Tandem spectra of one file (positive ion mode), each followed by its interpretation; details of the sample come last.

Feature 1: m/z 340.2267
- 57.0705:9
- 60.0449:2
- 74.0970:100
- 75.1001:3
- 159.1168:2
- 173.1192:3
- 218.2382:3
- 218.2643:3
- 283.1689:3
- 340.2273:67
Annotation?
Ion formula C22H30NO2+; adduct and structure open. Retention time: 4.7 min.
Peak formulas, by exact mass: m/z 57.0705 C4H9+; m/z 74.0970 C4H12N+; m/z 340.2273 C22H30NO2+ (precursor)

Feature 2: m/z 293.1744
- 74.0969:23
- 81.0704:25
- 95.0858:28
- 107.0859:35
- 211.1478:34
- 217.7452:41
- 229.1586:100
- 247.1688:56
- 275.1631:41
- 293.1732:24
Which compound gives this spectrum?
Ion C17H25O4+, likely [M+H]+ of C17H24O4; structure open. Retention time: 4.8 min.
Peak formulas, by exact mass: m/z 81.0704 C6H9+; m/z 95.0858 C7H11+; m/z 107.0859 C8H11+; m/z 211.1478 C16H19+ (loss of CH6O4); m/z 229.1586 C16H21O+ (loss of CH2O2 + H2O); m/z 247.1688 C16H23O2+ (loss of CH2O2); m/z 293.1732 C17H25O4+ (precursor)
Chance of each structure for C17H24O4 [M+H]+: Aquilarabietic acid K, CC1(C(=O)O)CCCC2(C)C3CCC(=O)CC3C(=O)CC12, p=0.40; CC1(C(=O)O)CCCC2(C)C1CCC13OC1C(=O)CCC23, p=0.06; CC1(C(=O)O)CCCC2(C)C1CCC1=CC(=O)CCC12O, p=0.05; something else, p=0.49

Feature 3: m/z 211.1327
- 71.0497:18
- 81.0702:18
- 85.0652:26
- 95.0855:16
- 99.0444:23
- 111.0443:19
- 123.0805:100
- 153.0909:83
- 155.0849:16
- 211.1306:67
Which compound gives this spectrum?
No confident match or formula. Retention time: 4.8 min.

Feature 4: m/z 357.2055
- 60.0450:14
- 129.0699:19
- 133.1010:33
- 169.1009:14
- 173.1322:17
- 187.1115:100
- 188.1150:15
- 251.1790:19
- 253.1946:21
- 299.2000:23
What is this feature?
Ion formula C22H29O4+; adduct and structure open. Class: Prenol lipids. Retention time: 4.8 min.
Peak formulas, by exact mass: m/z 129.0699 C10H9+; m/z 169.1009 C13H13+; m/z 187.1115 C13H15O+; m/z 251.1790 C19H23+; m/z 253.1946 C19H25+; m/z 299.2000 C20H27O2+ (loss of C2H2O2)

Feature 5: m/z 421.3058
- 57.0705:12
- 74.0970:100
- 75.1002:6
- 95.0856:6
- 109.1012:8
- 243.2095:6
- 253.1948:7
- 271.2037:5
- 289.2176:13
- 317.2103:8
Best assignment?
Ion formula C24H41N2O4+; adduct and structure open. Another ion of the same compound would help confirm this. Retention time: 4.8 min.
Peak formulas, by exact mass: m/z 57.0705 C4H9+; m/z 74.0970 C4H12N+; m/z 95.0856 C7H11+; m/z 109.1012 C8H13+; m/z 317.2103 C20H29O3+

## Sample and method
Source given for the study: environmental samples
Acquired on: Q Exactive HF
Preparation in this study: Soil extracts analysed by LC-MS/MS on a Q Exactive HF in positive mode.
This injection: material: forest soil; method: positive mode LC-MS/MS, Q Exactive HF; setting: forest
Study: Tuebingen Forest Soil Meta-Metabolome
Accession: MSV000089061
